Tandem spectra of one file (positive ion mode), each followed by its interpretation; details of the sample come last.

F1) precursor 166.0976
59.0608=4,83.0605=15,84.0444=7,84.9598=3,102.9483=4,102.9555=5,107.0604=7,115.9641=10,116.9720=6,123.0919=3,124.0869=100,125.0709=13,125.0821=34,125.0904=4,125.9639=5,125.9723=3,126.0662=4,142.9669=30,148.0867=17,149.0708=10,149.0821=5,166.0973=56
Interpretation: Ion C8H12N3O+, likely [M+H]+ of C8H11N3O; structure open. Confidence 0.96. Observed at 9.0 min.
Annotated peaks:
- 166.0973 = C8H12N3O+ (precursor)
- 149.0708 = C8H9N2O+ (loss of NH3)
- 148.0867 = C8H10N3+ (loss of H2O)
- 125.0709 = C6H9N2O+ (loss of C2H3N)
- 124.0869 = C6H10N3+ (loss of C2H2O)
- 107.0604 = C6H7N2+ (loss of C2H5NO)
- 84.0444 = C4H6NO+ (loss of C4H6N2)
- 83.0605 = C4H7N2+ (loss of C4H5NO)

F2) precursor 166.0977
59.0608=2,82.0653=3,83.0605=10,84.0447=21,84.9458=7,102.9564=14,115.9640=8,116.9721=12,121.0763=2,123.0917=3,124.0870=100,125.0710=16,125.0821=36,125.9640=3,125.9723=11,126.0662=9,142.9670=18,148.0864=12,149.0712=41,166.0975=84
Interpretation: The ion is C8H12N3O+. Confidence 1.00. Observed at 9.5 min.
Annotated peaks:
- 166.0975 = C8H12N3O+ (precursor)
- 149.0712 = C8H9N2O+ (loss of NH3)
- 148.0864 = C8H10N3+ (loss of H2O)
- 126.0662 = C5H8N3O+ (loss of C3H4)
- 125.0710 = C6H9N2O+ (loss of C2H3N)
- 124.0870 = C6H10N3+ (loss of C2H2O)
- 84.0447 = C4H6NO+ (loss of C4H6N2)
- 83.0605 = C4H7N2+ (loss of C4H5NO)

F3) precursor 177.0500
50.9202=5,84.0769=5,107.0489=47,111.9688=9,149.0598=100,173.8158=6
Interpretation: Unknown. Observed at 10.1 min.

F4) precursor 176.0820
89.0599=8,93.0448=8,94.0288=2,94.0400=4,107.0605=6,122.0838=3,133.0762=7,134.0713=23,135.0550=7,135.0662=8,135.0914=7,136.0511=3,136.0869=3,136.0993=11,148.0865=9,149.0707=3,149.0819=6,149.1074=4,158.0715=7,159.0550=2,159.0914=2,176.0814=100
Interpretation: The ion is C9H10N3O+. Confidence 0.99. Observed at 11.7 min.
Annotated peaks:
- 176.0814 = C9H10N3O+ (precursor)
- 159.0550 = C9H7N2O+ (loss of NH3)
- 158.0715 = C9H8N3+ (loss of H2O)
- 149.0707 = C8H9N2O+ (loss of HCN)
- 148.0865 = C8H10N3+ (loss of CO)
- 136.0511 = C6H6N3O+ (loss of C3H4)
- 135.0550 = C7H7N2O+ (loss of C2H3N)
- 134.0713 = C7H8N3+ (loss of C2H2O)
- 133.0762 = C8H9N2+ (loss of HNCO)
- 122.0838 = C7H10N2+•
- 107.0605 = C6H7N2+ (loss of C3H3NO)
- 94.0400 = C4H4N3+ (loss of C5H6O)
- 94.0288 = C5H4NO+ (loss of C4H6N2)
- 93.0448 = C5H5N2+ (loss of C4H5NO)

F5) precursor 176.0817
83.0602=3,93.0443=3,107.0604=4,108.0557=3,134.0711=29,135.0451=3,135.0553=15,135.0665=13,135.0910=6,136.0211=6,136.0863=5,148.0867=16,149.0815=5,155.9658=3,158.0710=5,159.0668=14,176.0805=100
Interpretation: The ion is C9H10N3O+. Confidence 1.00. Observed at 9.1 min.
Annotated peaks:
- 176.0805 = C9H10N3O+ (precursor)
- 158.0710 = C9H8N3+ (loss of H2O)
- 148.0867 = C8H10N3+ (loss of CO)
- 135.0553 = C7H7N2O+ (loss of C2H3N)
- 134.0711 = C7H8N3+ (loss of C2H2O)
- 108.0557 = C5H6N3+ (loss of C4H4O)
- 107.0604 = C6H7N2+ (loss of C3H3NO)
- 93.0443 = C5H5N2+ (loss of C4H5NO)
- 83.0602 = C4H7N2+ (loss of C5H3NO)

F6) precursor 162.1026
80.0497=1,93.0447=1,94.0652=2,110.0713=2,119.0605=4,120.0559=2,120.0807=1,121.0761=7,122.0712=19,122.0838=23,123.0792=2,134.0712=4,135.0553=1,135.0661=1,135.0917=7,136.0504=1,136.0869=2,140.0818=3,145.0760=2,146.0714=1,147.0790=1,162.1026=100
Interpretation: The ion is C9H12N3+. Confidence 1.00. Observed at 11.7 min.
Annotated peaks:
- 162.1026 = C9H12N3+ (precursor)
- 146.0714 = C8H8N3+ (loss of CH4)
- 145.0760 = C9H9N2+ (loss of NH3)
- 136.0869 = C7H10N3+ (loss of C2H2)
- 135.0917 = C8H11N2+ (loss of HCN)
- 134.0712 = C7H8N3+ (loss of C2H4)
- 122.0838 = C7H10N2+•
- 122.0712 = C6H8N3+ (loss of C3H4)
- 121.0761 = C7H9N2+ (loss of C2H3N)
- 120.0807 = C8H10N+ (loss of CH2N2)
- 120.0559 = C6H6N3+ (loss of C3H6)
- 119.0605 = C7H7N2+ (loss of C2H5N)
- 110.0713 = C5H8N3+ (loss of C4H4)
- 94.0652 = C6H8N+ (loss of C3H4N2)
- 93.0447 = C5H5N2+ (loss of C4H7N)
- 80.0497 = C5H6N+ (loss of C4H6N2)

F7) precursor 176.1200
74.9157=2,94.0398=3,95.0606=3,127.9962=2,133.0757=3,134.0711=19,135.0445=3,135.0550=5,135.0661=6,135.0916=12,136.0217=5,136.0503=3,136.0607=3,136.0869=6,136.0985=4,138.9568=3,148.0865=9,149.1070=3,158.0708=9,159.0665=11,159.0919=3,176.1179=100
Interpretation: The ion is C10H14N3+. Confidence 0.91. Observed at 8.9 min.
Annotated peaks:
- 176.1179 = C10H14N3+ (precursor)
- 159.0919 = C10H11N2+ (loss of NH3)
- 149.1070 = C9H13N2+ (loss of HCN)
- 148.0865 = C8H10N3+ (loss of C2H4)
- 136.0985 = C8H12N2+•
- 136.0869 = C7H10N3+ (loss of C3H4)
- 135.0916 = C8H11N2+ (loss of C2H3N)
- 134.0711 = C7H8N3+ (loss of C3H6)
- 133.0757 = C8H9N2+ (loss of C2H5N)
- 95.0606 = C5H7N2+ (loss of C5H7N)
- 94.0398 = C4H4N3+ (loss of C6H10)

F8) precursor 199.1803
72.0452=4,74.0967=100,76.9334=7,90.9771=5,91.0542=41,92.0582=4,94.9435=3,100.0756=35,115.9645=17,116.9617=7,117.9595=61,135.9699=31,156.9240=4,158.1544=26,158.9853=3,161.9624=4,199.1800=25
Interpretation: Ion C11H23N2O+, likely [M+H]+ of C11H22N2O; structure open. Class: Organic carbonic acids and derivatives. Confidence 0.95. Observed at 9.0 min.
Chance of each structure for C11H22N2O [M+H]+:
- 3-cyclohexyl-1,1-diethylurea, CCN(CC)C(=O)NC1CCCCC1 0.38
- something else 0.62
Annotated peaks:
- 199.1800 = C11H23N2O+ (precursor)
- 158.1544 = C9H20NO+ (loss of C2H3N)
- 100.0756 = C5H10NO+ (loss of C6H13N)
- 91.0542 = C7H7+ (loss of C4H16N2O)
- 74.0967 = C4H12N+ (loss of C7H11NO)

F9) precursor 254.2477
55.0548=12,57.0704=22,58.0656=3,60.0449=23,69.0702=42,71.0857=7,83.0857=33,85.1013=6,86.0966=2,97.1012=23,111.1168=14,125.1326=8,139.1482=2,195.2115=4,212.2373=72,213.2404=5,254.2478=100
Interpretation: The ion is C16H32NO+. Confidence 1.00. Observed at 11.8 min.
Annotated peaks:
- 254.2478 = C16H32NO+ (precursor)
- 212.2373 = C14H30N+ (loss of C2H2O)
- 195.2115 = C14H27+ (loss of C2H5NO)
- 125.1326 = C9H17+ (loss of C7H15NO)
- 111.1168 = C8H15+ (loss of C8H17NO)
- 97.1012 = C7H13+ (loss of C9H19NO)
- 85.1013 = C6H13+ (loss of C10H19NO)
- 83.0857 = C6H11+ (loss of C10H21NO)
- 71.0857 = C5H11+ (loss of C11H21NO)
- 69.0702 = C5H9+ (loss of C11H23NO)
- 60.0449 = C2H6NO+ (loss of C14H26)
- 58.0656 = C3H8N+ (loss of C13H24O)
- 57.0704 = C4H9+ (loss of C12H23NO)
- 55.0548 = C4H7+ (loss of C12H25NO)

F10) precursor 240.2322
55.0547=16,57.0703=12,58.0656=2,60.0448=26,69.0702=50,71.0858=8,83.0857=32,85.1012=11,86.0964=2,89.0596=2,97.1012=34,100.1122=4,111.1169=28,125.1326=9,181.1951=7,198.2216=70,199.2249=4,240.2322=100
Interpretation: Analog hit: N-(10-hydroxy-10-methylundecyl)acetamide | CC(=O)NCCCCCCCCCC(C)(C)O | [M+H-H2O]+ | delta +14.0157 | +CH2. Ion formula C15H30NO+. Probably one more CH2 (methylated form or homolog); the site is not known. The link is tentative. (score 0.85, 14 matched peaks). Observed at 11.8 min.
Annotated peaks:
- 240.2322 = C15H30NO+ (precursor)
- 198.2216 = C13H28N+ (loss of C2H2O)
- 125.1326 = C9H17+ (loss of C6H13NO)
- 111.1169 = C8H15+ (loss of C7H15NO)
- 100.1122 = C6H14N+ (loss of C9H16O)
- 97.1012 = C7H13+ (loss of C8H17NO)
- 85.1012 = C6H13+ (loss of C9H17NO)
- 83.0857 = C6H11+ (loss of C9H19NO)
- 71.0858 = C5H11+ (loss of C10H19NO)
- 69.0702 = C5H9+ (loss of C10H21NO)
- 60.0448 = C2H6NO+ (loss of C13H24)
- 57.0703 = C4H9+ (loss of C11H21NO)
- 55.0547 = C4H7+ (loss of C11H23NO)

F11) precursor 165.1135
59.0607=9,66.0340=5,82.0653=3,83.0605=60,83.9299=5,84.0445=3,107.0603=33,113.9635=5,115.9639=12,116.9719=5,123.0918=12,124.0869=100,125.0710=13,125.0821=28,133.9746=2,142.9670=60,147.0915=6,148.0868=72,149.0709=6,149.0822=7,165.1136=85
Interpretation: The ion is C8H13N4+. Confidence 1.00. Observed at 8.4 min.
Annotated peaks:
- 165.1136 = C8H13N4+ (precursor)
- 149.0822 = C7H9N4+ (loss of CH4)
- 148.0868 = C8H10N3+ (loss of NH3)
- 125.0821 = C5H9N4+ (loss of C3H4)
- 124.0869 = C6H10N3+ (loss of C2H3N)
- 123.0918 = C7H11N2+ (loss of CH2N2)
- 107.0603 = C6H7N2+ (loss of C2H6N2)
- 83.0605 = C4H7N2+ (loss of C4H6N2)
- 66.0340 = C4H4N+ (loss of C4H9N3)
- 59.0607 = C2H7N2+ (loss of C6H6N2)

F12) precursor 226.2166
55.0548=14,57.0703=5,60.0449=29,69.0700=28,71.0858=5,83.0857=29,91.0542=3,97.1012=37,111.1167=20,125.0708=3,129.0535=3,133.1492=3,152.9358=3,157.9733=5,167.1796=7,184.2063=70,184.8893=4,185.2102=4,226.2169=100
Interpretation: The ion is C14H28NO+. Confidence 1.00. Observed at 11.9 min.
Annotated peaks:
- 226.2169 = C14H28NO+ (precursor)
- 184.2063 = C12H26N+ (loss of C2H2O)
- 167.1796 = C12H23+ (loss of C2H5NO)
- 111.1167 = C8H15+ (loss of C6H13NO)
- 97.1012 = C7H13+ (loss of C7H15NO)
- 91.0542 = C7H7+ (loss of C7H21NO)
- 83.0857 = C6H11+ (loss of C8H17NO)
- 71.0858 = C5H11+ (loss of C9H17NO)
- 69.0700 = C5H9+ (loss of C9H19NO)
- 60.0449 = C2H6NO+ (loss of C12H22)
- 57.0703 = C4H9+ (loss of C10H19NO)
- 55.0548 = C4H7+ (loss of C10H21NO)

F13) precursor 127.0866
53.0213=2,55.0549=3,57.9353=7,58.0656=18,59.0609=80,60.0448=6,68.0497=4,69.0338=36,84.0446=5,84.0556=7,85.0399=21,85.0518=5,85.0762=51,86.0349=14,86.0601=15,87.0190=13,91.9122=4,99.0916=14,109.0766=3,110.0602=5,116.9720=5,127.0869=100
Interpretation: Ion C6H11N2O+, likely [M+H]+ of C6H10N2O; structure open. Confidence 0.93. Observed at 9.2 min.
Chance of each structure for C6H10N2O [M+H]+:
- 2,4-dimethyl-4,5-dihydro-1H-pyrimidin-6-one, CC1=NC(C)CC(=O)N1 0.39
- something else 0.61
Annotated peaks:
- 127.0869 = C6H11N2O+ (precursor)
- 110.0602 = C6H8NO+ (loss of NH3)
- 109.0766 = C6H9N2+ (loss of H2O)
- 99.0916 = C5H11N2+ (loss of CO)
- 86.0601 = C4H8NO+ (loss of C2H3N)
- 85.0762 = C4H9N2+ (loss of C2H2O)
- 85.0399 = C3H5N2O+ (loss of C3H6)
- 84.0446 = C4H6NO+ (loss of C2H5N)
- 69.0338 = C4H5O+ (loss of C2H6N2)
- 68.0497 = C4H6N+ (loss of C2H5NO)
- 60.0448 = C2H6NO+ (loss of C4H5N)
- 59.0609 = C2H7N2+ (loss of C4H4O)
- 58.0656 = C3H8N+ (loss of C3H3NO)

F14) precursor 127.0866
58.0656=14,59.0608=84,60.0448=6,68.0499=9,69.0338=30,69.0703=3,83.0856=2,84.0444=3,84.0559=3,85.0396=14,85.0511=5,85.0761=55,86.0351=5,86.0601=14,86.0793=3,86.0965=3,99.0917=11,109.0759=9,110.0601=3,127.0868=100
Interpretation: The ion is C6H11N2O+. Confidence 1.00. Observed at 8.7 min.
Annotated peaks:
- 127.0868 = C6H11N2O+ (precursor)
- 109.0759 = C6H9N2+ (loss of H2O)
- 99.0917 = C5H11N2+ (loss of CO)
- 86.0601 = C4H8NO+ (loss of C2H3N)
- 85.0761 = C4H9N2+ (loss of C2H2O)
- 85.0396 = C3H5N2O+ (loss of C3H6)
- 69.0338 = C4H5O+ (loss of C2H6N2)
- 68.0499 = C4H6N+ (loss of C2H5NO)
- 60.0448 = C2H6NO+ (loss of C4H5N)
- 59.0608 = C2H7N2+ (loss of C4H4O)
- 58.0656 = C3H8N+ (loss of C3H3NO)

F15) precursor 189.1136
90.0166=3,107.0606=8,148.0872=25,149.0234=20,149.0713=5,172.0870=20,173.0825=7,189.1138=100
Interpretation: The ion is C10H13N4+. Confidence 1.00. Observed at 8.1 min.
Annotated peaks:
- 189.1138 = C10H13N4+ (precursor)
- 173.0825 = C9H9N4+ (loss of CH4)
- 172.0870 = C10H10N3+ (loss of NH3)
- 148.0872 = C8H10N3+ (loss of C2H3N)
- 107.0606 = C6H7N2+ (loss of C4H6N2)

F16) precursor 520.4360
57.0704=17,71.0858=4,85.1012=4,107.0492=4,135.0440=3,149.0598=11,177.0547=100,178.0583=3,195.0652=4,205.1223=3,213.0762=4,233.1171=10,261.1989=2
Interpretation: Ion C32H58NO4+, likely [M+NH4]+ of C32H54O4; structure open. Confidence 0.98. Observed at 10.2 min.
Annotated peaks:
- 233.1171 = C14H17O3+
- 177.0547 = C10H9O3+
- 149.0598 = C9H9O2+
- 107.0492 = C7H7O+
- 85.1012 = C6H13+
- 71.0858 = C5H11+
- 57.0704 = C4H9+

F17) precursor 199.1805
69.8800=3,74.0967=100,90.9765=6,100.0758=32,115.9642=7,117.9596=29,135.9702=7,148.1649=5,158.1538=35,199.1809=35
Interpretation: The ion is C11H23N2O+. Confidence 1.00. Observed at 9.6 min.
Annotated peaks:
- 199.1809 = C11H23N2O+ (precursor)
- 158.1538 = C9H20NO+ (loss of C2H3N)
- 100.0758 = C5H10NO+ (loss of C6H13N)
- 74.0967 = C4H12N+ (loss of C7H11NO)

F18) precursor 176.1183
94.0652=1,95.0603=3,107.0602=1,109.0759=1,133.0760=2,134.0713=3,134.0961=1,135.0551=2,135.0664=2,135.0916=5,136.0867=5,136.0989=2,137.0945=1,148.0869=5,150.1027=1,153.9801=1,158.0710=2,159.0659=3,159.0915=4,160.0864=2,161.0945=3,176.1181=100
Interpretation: The ion is C10H14N3+. Confidence 0.99. Observed at 11.8 min.
Annotated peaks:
- 176.1181 = C10H14N3+ (precursor)
- 161.0945 = C9H11N3+•
- 160.0864 = C9H10N3+ (loss of CH4)
- 159.0915 = C10H11N2+ (loss of NH3)
- 150.1027 = C8H12N3+ (loss of C2H2)
- 148.0869 = C8H10N3+ (loss of C2H4)
- 137.0945 = C7H11N3+•
- 136.0989 = C8H12N2+•
- 136.0867 = C7H10N3+ (loss of C3H4)
- 135.0916 = C8H11N2+ (loss of C2H3N)
- 134.0961 = C9H12N+ (loss of CH2N2)
- 134.0713 = C7H8N3+ (loss of C3H6)
- 133.0760 = C8H9N2+ (loss of C2H5N)
- 109.0759 = C6H9N2+ (loss of C4H5N)
- 107.0602 = C6H7N2+ (loss of C4H7N)
- 95.0603 = C5H7N2+ (loss of C5H7N)
- 94.0652 = C6H8N+ (loss of C4H6N2)

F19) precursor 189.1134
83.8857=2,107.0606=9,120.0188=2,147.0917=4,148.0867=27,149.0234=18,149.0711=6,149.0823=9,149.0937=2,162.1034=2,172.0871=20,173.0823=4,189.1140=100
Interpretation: The ion is C10H13N4+. Confidence 0.99. Observed at 9.1 min.
Annotated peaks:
- 189.1140 = C10H13N4+ (precursor)
- 173.0823 = C9H9N4+ (loss of CH4)
- 172.0871 = C10H10N3+ (loss of NH3)
- 162.1034 = C9H12N3+ (loss of HCN)
- 149.0823 = C7H9N4+ (loss of C3H4)
- 148.0867 = C8H10N3+ (loss of C2H3N)
- 147.0917 = C9H11N2+ (loss of CH2N2)
- 107.0606 = C6H7N2+ (loss of C4H6N2)

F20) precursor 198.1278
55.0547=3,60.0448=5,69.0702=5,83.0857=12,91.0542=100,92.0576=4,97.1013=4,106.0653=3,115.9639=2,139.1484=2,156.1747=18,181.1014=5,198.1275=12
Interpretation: The ion is C14H16N+. Class: Benzene and substituted derivatives. Confidence 1.00. Observed at 11.8 min.
Annotated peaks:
- 198.1275 = C14H16N+ (precursor)
- 181.1014 = C14H13+ (loss of NH3)
- 91.0542 = C7H7+ (loss of C7H9N)
- 83.0857 = C6H11+ (loss of C8H5N)
- 69.0702 = C5H9+ (loss of C9H7N)

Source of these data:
Source given for the study: C57BL/6N
Mass spectrometer: Q Exactive
Run details: time: surgery; extract: methanol-water (1:1); material: drinking water; latitude and longitude as deposited: 42.06 N, 87.67 W; method: C18 reverse phase, positive mode, Q Exactive
Dataset: ONR Primary - Stool
Accession: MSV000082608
